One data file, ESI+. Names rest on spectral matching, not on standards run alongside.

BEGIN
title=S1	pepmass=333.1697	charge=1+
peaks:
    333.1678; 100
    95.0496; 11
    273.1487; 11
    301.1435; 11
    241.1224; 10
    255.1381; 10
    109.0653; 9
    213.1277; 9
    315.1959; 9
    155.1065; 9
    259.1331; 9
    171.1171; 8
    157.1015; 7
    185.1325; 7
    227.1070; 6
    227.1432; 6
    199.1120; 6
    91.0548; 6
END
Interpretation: No annotation. Retention time: 552 s.

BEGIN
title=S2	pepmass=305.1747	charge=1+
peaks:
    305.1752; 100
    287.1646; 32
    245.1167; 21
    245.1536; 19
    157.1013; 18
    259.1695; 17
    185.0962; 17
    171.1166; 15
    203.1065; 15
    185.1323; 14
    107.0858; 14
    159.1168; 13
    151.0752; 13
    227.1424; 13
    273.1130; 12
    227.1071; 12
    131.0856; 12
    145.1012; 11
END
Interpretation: The ion is C18H25O4+. Retention time: 544 s.
Fragment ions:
- 107.0858 C8H11+ (C10H14O4 lost)
- 131.0856 C10H11+ (C8H14O4 lost)
- 145.1012 C11H13+ (C7H12O4 lost)
- 151.0752 C9H11O2+ (C9H14O2 lost)
- 157.1013 C12H13+ (C6H12O4 lost)
- 159.1168 C12H15+ (C6H10O4 lost)
- 171.1166 C13H15+ (C5H10O4 lost)
- 185.0962 C13H13O+ (C5H12O3 lost)
- 185.1323 C14H17+ (C4H8O4 lost)
- 203.1065 C13H15O2+ (C5H10O2 lost)
- 227.1071 C15H15O2+ (C3H10O2 lost)
- 245.1536 C16H21O2+ (C2H4O2 lost)
- 259.1695 C17H23O2+ (CH2O2 lost)
- 287.1646 C18H23O3+ (H2O lost)
- 305.1752 precursor

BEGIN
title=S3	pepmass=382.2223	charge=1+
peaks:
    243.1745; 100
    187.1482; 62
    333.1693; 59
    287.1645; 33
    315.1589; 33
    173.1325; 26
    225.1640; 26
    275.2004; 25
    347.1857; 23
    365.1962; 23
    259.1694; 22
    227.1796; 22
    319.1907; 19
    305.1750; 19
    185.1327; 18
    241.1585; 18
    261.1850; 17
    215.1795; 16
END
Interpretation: Ion C20H32NO6+, likely [M+NH4]+ of C20H28O6; structure open. Retention time: 547 s.
Fragment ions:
- 173.1325 C13H17+
- 185.1327 C14H17+ (C6H15NO6 lost)
- 187.1482 C14H19+ (C6H13NO6 lost)
- 215.1795 C16H23+ (C4H9NO6 lost)
- 225.1640 C17H21+ (C3H11NO6 lost)
- 227.1796 C17H23+ (C3H9NO6 lost)
- 241.1585 C17H21O+ (C3H11NO5 lost)
- 243.1745 C17H23O+ (C3H9NO5 lost)
- 259.1694 C17H23O2+ (C3H9NO4 lost)
- 261.1850 C17H25O2+ (C3H7NO4 lost)
- 287.1645 C18H23O3+ (C2H9NO3 lost)
- 305.1750 C18H25O4+ (C2H7NO2 lost)
- 319.1907 C19H27O4+ (CH5NO2 lost)
- 347.1857 C20H27O5+ (H2O + NH3 lost)
- 365.1962 C20H29O6+ (NH3 lost)

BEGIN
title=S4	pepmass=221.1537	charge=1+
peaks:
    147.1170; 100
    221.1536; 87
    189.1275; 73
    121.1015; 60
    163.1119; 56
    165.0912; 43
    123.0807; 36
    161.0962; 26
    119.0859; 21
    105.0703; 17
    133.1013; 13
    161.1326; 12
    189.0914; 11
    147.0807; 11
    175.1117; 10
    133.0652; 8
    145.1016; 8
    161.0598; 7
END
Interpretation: The ion is C14H21O2+. Retention time: 537 s.
Fragment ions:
- 105.0703 C8H9+ (C6H12O2 lost)
- 119.0859 C9H11+ (C5H10O2 lost)
- 121.1015 C9H13+ (C5H8O2 lost)
- 123.0807 C8H11O+ (C6H10O lost)
- 133.0652 C9H9O+ (C5H12O lost)
- 133.1013 C10H13+ (C4H8O2 lost)
- 145.1016 C11H13+ (C3H8O2 lost)
- 147.0807 C10H11O+ (C4H10O lost)
- 147.1170 C11H15+ (C3H6O2 lost)
- 161.0962 C11H13O+ (C3H8O lost)
- 161.1326 C12H17+ (C2H4O2 lost)
- 163.1119 C11H15O+ (C3H6O lost)
- 165.0912 C10H13O2+ (C4H8 lost)
- 175.1117 C12H15O+ (C2H6O lost)
- 189.1275 C13H17O+ (CH4O lost)
- 221.1536 precursor

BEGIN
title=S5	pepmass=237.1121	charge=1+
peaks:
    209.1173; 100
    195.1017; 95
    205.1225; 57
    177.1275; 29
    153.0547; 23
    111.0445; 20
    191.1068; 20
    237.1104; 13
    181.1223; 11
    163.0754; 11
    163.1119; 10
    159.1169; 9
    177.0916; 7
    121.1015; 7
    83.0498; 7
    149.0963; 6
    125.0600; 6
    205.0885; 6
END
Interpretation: The ion is C13H17O4+. Retention time: 553 s.
Fragment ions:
- 83.0498 C5H7O+ (C8H10O3 lost)
- 111.0445 C6H7O2+ (C7H10O2 lost)
- 121.1015 C9H13+ (C4H4O4 lost)
- 125.0600 C7H9O2+ (C6H8O2 lost)
- 149.0963 C10H13O+ (C3H4O3 lost)
- 153.0547 C8H9O3+ (C5H8O lost)
- 159.1169 C12H15+ (CH2O4 lost)
- 163.0754 C10H11O2+ (C3H6O2 lost)
- 163.1119 C11H15O+ (C2H2O3 lost)
- 177.0916 C11H13O2+ (C2H4O2 lost)
- 181.1223 C11H17O2+ (C2O2 lost)
- 191.1068 C12H15O2+ (CH2O2 lost)
- 195.1017 C11H15O3+ (C2H2O lost)
- 209.1173 C12H17O3+ (CO lost)
- 237.1104 precursor

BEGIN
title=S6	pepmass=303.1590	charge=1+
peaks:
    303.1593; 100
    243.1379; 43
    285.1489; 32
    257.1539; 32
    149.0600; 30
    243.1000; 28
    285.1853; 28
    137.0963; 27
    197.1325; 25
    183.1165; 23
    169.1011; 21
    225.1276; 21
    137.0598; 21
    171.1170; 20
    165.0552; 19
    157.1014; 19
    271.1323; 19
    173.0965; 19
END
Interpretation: The ion is C18H23O4+. Retention time: 552 s.
Fragment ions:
- 137.0598 C8H9O2+ (C10H14O2 lost)
- 137.0963 C9H13O+ (C9H10O3 lost)
- 149.0600 C9H9O2+ (C9H14O2 lost)
- 157.1014 C12H13+ (C6H10O4 lost)
- 165.0552 C9H9O3+ (C9H14O lost)
- 169.1011 C13H13+ (C5H10O4 lost)
- 171.1170 C13H15+ (C5H8O4 lost)
- 173.0965 C12H13O+ (C6H10O3 lost)
- 183.1165 C14H15+ (C4H8O4 lost)
- 197.1325 C15H17+ (C3H6O4 lost)
- 225.1276 C16H17O+ (C2H6O3 lost)
- 243.1379 C16H19O2+ (C2H4O2 lost)
- 257.1539 C17H21O2+ (CH2O2 lost)
- 285.1489 C18H21O3+ (H2O lost)
- 303.1593 precursor

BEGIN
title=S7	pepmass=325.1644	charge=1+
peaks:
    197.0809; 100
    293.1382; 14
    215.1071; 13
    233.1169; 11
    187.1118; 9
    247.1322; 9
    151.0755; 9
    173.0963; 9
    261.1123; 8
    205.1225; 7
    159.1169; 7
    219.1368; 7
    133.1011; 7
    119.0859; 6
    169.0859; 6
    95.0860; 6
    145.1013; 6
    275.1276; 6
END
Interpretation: Ion C17H25O6+, likely [M+H]+ of C17H24O6; structure open. Retention time: 536 s.
Fragment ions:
- 95.0860 C7H11+
- 119.0859 C9H11+
- 133.1011 C10H13+ (C7H12O6 lost)
- 145.1013 C11H13+ (C6H12O6 lost)
- 151.0755 C9H11O2+ (C8H14O4 lost)
- 159.1169 C12H15+ (C5H10O6 lost)
- 169.0859 C9H13O3+ (C8H12O3 lost)
- 173.0963 C12H13O+ (C5H12O5 lost)
- 187.1118 C13H15O+ (C4H10O5 lost)
- 197.0809 C10H13O4+ (C7H12O2 lost)
- 205.1225 C13H17O2+ (C4H8O4 lost)
- 215.1071 C14H15O2+ (C3H10O4 lost)
- 261.1123 C15H17O4+ (C2H8O2 lost)

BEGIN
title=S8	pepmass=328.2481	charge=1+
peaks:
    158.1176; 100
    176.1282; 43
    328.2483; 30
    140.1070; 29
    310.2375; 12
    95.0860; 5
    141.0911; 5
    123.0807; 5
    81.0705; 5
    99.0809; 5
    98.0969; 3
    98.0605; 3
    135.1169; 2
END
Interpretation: Level 3: C18H33NO4 | [M+H]+ | CC(C)CC1NC(=O)CCCCCCCC(C)OC(=O)CC1O or isomer. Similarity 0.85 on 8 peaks. Retention time: 534 s.
Fragment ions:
- 123.0807 C8H11O+
- 135.1169 C10H15+ (C8H19NO4 lost)
- 140.1070 C8H14NO+ (C10H20O3 lost)
- 158.1176 C8H16NO2+ (C10H18O2 lost)
- 176.1282 C8H18NO3+ (C10H16O lost)
- 328.2483 precursor

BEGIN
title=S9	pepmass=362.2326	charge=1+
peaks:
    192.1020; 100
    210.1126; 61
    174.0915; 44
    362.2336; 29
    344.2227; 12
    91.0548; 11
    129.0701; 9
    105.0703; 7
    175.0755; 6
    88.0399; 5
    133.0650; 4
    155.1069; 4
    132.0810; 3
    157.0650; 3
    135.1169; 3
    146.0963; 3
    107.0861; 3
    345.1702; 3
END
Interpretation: The ion is C21H32NO4+. Retention time: 555 s.
Fragment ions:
- 88.0399 C3H6NO2+
- 91.0548 C7H7+
- 105.0703 C8H9+
- 129.0701 C10H9+
- 133.0650 C9H9O+
- 174.0915 C11H12NO+ (C10H20O3 lost)
- 175.0755 C11H11O2+ (C10H21NO2 lost)
- 192.1020 C11H14NO2+ (C10H18O2 lost)
- 210.1126 C11H16NO3+ (C10H16O lost)
- 344.2227 C21H30NO3+ (H2O lost)
- 362.2336 precursor

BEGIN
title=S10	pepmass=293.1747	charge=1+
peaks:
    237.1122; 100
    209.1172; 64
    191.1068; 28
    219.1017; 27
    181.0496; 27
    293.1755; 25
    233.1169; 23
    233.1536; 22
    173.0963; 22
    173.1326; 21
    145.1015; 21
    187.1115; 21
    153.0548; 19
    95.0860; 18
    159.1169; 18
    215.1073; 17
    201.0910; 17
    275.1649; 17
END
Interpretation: Ion C17H25O4+, likely [M+H]+ of C17H24O4; structure open. Retention time: 554 s.
Fragment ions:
- 95.0860 C7H11+ (C10H14O4 lost)
- 145.1015 C11H13+ (C6H12O4 lost)
- 153.0548 C8H9O3+ (C9H16O lost)
- 159.1169 C12H15+ (C5H10O4 lost)
- 173.0963 C12H13O+ (C5H12O3 lost)
- 173.1326 C13H17+ (C4H8O4 lost)
- 181.0496 C9H9O4+ (C8H16 lost)
- 187.1115 C13H15O+ (C4H10O3 lost)
- 191.1068 C12H15O2+ (C5H10O2 lost)
- 209.1172 C12H17O3+ (C5H8O lost)
- 215.1073 C14H15O2+ (C3H10O2 lost)
- 219.1017 C13H15O3+ (C4H10O lost)
- 233.1536 C15H21O2+ (C2H4O2 lost)
- 237.1122 C13H17O4+ (C4H8 lost)
- 275.1649 C17H23O3+ (H2O lost)
- 293.1755 precursor

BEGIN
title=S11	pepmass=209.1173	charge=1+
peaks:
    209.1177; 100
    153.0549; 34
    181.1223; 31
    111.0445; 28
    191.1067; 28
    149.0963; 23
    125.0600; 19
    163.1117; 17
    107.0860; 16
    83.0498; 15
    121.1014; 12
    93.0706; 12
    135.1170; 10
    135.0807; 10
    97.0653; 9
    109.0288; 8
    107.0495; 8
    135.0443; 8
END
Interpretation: The ion is C12H17O3+. Retention time: 554 s.
Fragment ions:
- 83.0498 C5H7O+ (C7H10O2 lost)
- 93.0706 C7H9+ (C5H8O3 lost)
- 97.0653 C6H9O+ (C6H8O2 lost)
- 107.0495 C7H7O+ (C5H10O2 lost)
- 107.0860 C8H11+ (C4H6O3 lost)
- 109.0288 C6H5O2+ (C6H12O lost)
- 111.0445 C6H7O2+ (C6H10O lost)
- 121.1014 C9H13+ (C3H4O3 lost)
- 125.0600 C7H9O2+ (C5H8O lost)
- 135.0443 C8H7O2+ (C4H10O lost)
- 135.0807 C9H11O+ (C3H6O2 lost)
- 135.1170 C10H15+ (C2H2O3 lost)
- 149.0963 C10H13O+ (C2H4O2 lost)
- 153.0549 C8H9O3+ (C4H8 lost)
- 163.1117 C11H15O+ (CH2O2 lost)
- 181.1223 C11H17O2+ (CO lost)
- 191.1067 C12H15O2+ (H2O lost)
- 209.1177 precursor

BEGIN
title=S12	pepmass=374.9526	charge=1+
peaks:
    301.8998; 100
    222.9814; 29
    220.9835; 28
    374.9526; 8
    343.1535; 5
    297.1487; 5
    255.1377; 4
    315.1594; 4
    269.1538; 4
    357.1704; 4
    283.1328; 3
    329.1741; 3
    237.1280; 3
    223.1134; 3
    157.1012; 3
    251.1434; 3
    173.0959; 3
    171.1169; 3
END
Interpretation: Unknown. Retention time: 537 s.

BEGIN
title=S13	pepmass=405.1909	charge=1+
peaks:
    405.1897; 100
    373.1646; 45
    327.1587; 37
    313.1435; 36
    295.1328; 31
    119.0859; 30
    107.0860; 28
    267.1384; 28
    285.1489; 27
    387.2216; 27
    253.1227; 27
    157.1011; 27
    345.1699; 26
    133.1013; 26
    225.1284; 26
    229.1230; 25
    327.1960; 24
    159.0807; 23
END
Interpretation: The ion is C22H29O7+. Retention time: 538 s.
Fragment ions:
- 107.0860 C8H11+
- 119.0859 C9H11+
- 133.1013 C10H13+
- 157.1011 C12H13+
- 159.0807 C11H11O+
- 225.1284 C16H17O+ (C6H12O6 lost)
- 229.1230 C15H17O2+ (C7H12O5 lost)
- 253.1227 C17H17O2+ (C5H12O5 lost)
- 267.1384 C18H19O2+ (C4H10O5 lost)
- 285.1489 C18H21O3+ (C4H8O4 lost)
- 313.1435 C19H21O4+ (C3H8O3 lost)
- 327.1960 C21H27O3+ (CH2O4 lost)
- 345.1699 C20H25O5+ (C2H4O2 lost)
- 373.1646 C21H25O6+ (CH4O lost)
- 405.1897 precursor

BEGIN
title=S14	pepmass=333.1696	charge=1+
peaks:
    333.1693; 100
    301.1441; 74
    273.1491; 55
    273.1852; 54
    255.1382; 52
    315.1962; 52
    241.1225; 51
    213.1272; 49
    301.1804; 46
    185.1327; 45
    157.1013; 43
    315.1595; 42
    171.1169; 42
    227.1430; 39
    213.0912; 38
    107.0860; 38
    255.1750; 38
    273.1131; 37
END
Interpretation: The ion is C19H25O5+. Retention time: 541 s.
Fragment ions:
- 107.0860 C8H11+
- 157.1013 C12H13+ (C7H12O5 lost)
- 171.1169 C13H15+ (C6H10O5 lost)
- 185.1327 C14H17+ (C5H8O5 lost)
- 213.0912 C14H13O2+ (C5H12O3 lost)
- 213.1272 C15H17O+ (C4H8O4 lost)
- 227.1430 C16H19O+ (C3H6O4 lost)
- 241.1225 C16H17O2+ (C3H8O3 lost)
- 255.1382 C17H19O2+ (C2H6O3 lost)
- 255.1750 C18H23O+ (CH2O4 lost)
- 273.1131 C16H17O4+ (C3H8O lost)
- 273.1491 C17H21O3+ (C2H4O2 lost)
- 301.1441 C18H21O4+ (CH4O lost)
- 315.1595 C19H23O4+ (H2O lost)
- 333.1693 precursor

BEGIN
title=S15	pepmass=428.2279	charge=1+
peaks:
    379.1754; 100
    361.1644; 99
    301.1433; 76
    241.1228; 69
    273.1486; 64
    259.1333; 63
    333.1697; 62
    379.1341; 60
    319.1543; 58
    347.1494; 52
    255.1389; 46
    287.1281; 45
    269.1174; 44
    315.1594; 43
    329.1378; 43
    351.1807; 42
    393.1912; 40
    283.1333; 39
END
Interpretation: Ion C21H34NO8+, likely [M+NH4]+ of C21H30O8; structure open. Retention time: 536 s.
Fragment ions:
- 283.1333 C18H19O3+ (C3H15NO5 lost)
- 301.1433 C18H21O4+ (C3H13NO4 lost)
- 315.1594 C19H23O4+ (C2H11NO4 lost)
- 319.1543 C18H23O5+ (C3H11NO3 lost)
- 333.1697 C19H25O5+ (C2H9NO3 lost)
- 347.1494 C19H23O6+ (C2H11NO2 lost)
- 351.1807 C19H27O6+ (C2H7NO2 lost)
- 361.1644 C20H25O6+ (CH9NO2 lost)
- 379.1754 C20H27O7+ (CH7NO lost)
- 393.1912 C21H29O7+ (H2O + NH3 lost)

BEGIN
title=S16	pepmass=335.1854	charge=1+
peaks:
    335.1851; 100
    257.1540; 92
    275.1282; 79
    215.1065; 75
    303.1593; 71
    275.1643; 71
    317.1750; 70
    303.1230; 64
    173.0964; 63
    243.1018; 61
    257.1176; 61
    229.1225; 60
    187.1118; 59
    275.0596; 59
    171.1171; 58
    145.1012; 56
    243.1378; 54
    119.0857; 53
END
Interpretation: The ion is C19H27O5+. Retention time: 541 s.
Fragment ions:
- 119.0857 C9H11+
- 145.1012 C11H13+ (C8H14O5 lost)
- 171.1171 C13H15+ (C6H12O5 lost)
- 173.0964 C12H13O+ (C7H14O4 lost)
- 187.1118 C13H15O+ (C6H12O4 lost)
- 215.1065 C14H15O2+ (C5H12O3 lost)
- 229.1225 C15H17O2+ (C4H10O3 lost)
- 243.1378 C16H19O2+ (C3H8O3 lost)
- 257.1176 C16H17O3+ (C3H10O2 lost)
- 257.1540 C17H21O2+ (C2H6O3 lost)
- 275.1282 C16H19O4+ (C3H8O lost)
- 275.1643 C17H23O3+ (C2H4O2 lost)
- 303.1593 C18H23O4+ (CH4O lost)
- 317.1750 C19H25O4+ (H2O lost)
- 335.1851 precursor

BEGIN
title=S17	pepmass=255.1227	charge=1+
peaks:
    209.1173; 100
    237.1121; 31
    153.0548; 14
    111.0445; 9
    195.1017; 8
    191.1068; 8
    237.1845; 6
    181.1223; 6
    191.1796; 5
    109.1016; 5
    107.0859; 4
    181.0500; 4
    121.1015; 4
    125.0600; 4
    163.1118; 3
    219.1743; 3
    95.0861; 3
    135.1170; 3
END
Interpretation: Ion C13H19O5+, likely [M+H]+ of C13H18O5; structure open. Retention time: 553 s.
Fragment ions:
- 107.0859 C8H11+ (C5H8O5 lost)
- 109.1016 C8H13+ (C5H6O5 lost)
- 111.0445 C6H7O2+ (C7H12O3 lost)
- 153.0548 C8H9O3+ (C5H10O2 lost)
- 181.0500 C9H9O4+ (C4H10O lost)
- 181.1223 C11H17O2+ (C2H2O3 lost)
- 191.1068 C12H15O2+ (CH2O2 + H2O lost)
- 195.1017 C11H15O3+ (C2H4O2 lost)
- 209.1173 C12H17O3+ (CH2O2 lost)
- 237.1121 C13H17O4+ (H2O lost)

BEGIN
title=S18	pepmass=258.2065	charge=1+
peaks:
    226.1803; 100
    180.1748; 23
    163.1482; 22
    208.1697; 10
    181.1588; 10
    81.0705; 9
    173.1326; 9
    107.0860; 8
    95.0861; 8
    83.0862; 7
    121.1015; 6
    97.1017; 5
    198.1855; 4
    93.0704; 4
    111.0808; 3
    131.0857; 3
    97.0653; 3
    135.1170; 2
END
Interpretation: The ion is C14H28NO3+. Likely class: Fatty Acyls. Retention time: 548 s.
Fragment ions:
- 81.0705 C6H9+ (C8H19NO3 lost)
- 83.0862 C6H11+ (C8H17NO3 lost)
- 95.0861 C7H11+ (C7H17NO3 lost)
- 97.1017 C7H13+ (C7H15NO3 lost)
- 107.0860 C8H11+ (C6H17NO3 lost)
- 121.1015 C9H13+ (C5H15NO3 lost)
- 163.1482 C12H19+ (C2H9NO3 lost)
- 173.1326 C13H17+ (CH11NO3 lost)
- 180.1748 C12H22N+ (C2H6O3 lost)
- 181.1588 C12H21O+ (C2H7NO2 lost)
- 208.1697 C13H22NO+ (CH6O2 lost)
- 226.1803 C13H24NO2+ (CH4O lost)

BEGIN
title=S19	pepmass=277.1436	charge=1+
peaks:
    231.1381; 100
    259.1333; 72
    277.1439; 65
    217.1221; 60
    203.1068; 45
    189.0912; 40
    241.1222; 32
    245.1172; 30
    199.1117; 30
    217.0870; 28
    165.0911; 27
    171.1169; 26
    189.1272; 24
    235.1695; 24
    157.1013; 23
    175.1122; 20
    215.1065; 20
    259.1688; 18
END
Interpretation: The ion is C16H21O4+. Retention time: 543 s.
Fragment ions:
- 157.1013 C12H13+ (C4H8O4 lost)
- 165.0911 C10H13O2+ (C6H8O2 lost)
- 171.1169 C13H15+ (C3H6O4 lost)
- 175.1122 C12H15O+ (C4H6O3 lost)
- 189.0912 C12H13O2+ (C4H8O2 lost)
- 189.1272 C13H17O+ (C3H4O3 lost)
- 199.1117 C14H15O+ (C2H6O3 lost)
- 203.1068 C13H15O2+ (C3H6O2 lost)
- 215.1065 C14H15O2+ (C2H6O2 lost)
- 217.0870 C13H13O3+ (C3H8O lost)
- 217.1221 C14H17O2+ (C2H4O2 lost)
- 231.1381 C15H19O2+ (CH2O2 lost)
- 241.1222 C16H17O2+ (2 H2O lost)
- 245.1172 C15H17O3+ (CH4O lost)
- 259.1333 C16H19O3+ (H2O lost)
- 277.1439 precursor

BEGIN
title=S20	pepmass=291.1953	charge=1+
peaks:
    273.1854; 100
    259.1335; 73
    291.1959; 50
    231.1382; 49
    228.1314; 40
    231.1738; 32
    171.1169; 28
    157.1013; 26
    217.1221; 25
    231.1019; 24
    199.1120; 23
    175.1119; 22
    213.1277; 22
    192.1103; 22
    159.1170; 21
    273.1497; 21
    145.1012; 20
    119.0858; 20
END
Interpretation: The ion is C18H27O3+. Retention time: 546 s.
Fragment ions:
- 119.0858 C9H11+ (C9H16O3 lost)
- 145.1012 C11H13+ (C7H14O3 lost)
- 157.1013 C12H13+ (C6H14O3 lost)
- 159.1170 C12H15+ (C6H12O3 lost)
- 171.1169 C13H15+ (C5H12O3 lost)
- 175.1119 C12H15O+ (C6H12O2 lost)
- 213.1277 C15H17O+ (C3H10O2 lost)
- 217.1221 C14H17O2+ (C4H10O lost)
- 231.1382 C15H19O2+ (C3H8O lost)
- 273.1854 C18H25O2+ (H2O lost)
- 291.1959 precursor

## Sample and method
Source given for the study: environmental samples
Mass spectrometer: Q Exactive
Preparation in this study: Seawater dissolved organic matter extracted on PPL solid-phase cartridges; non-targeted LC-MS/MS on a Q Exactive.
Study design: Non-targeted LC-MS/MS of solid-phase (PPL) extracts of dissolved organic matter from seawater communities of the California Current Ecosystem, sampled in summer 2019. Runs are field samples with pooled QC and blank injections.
Extract: PPL solid-phase extraction
Material: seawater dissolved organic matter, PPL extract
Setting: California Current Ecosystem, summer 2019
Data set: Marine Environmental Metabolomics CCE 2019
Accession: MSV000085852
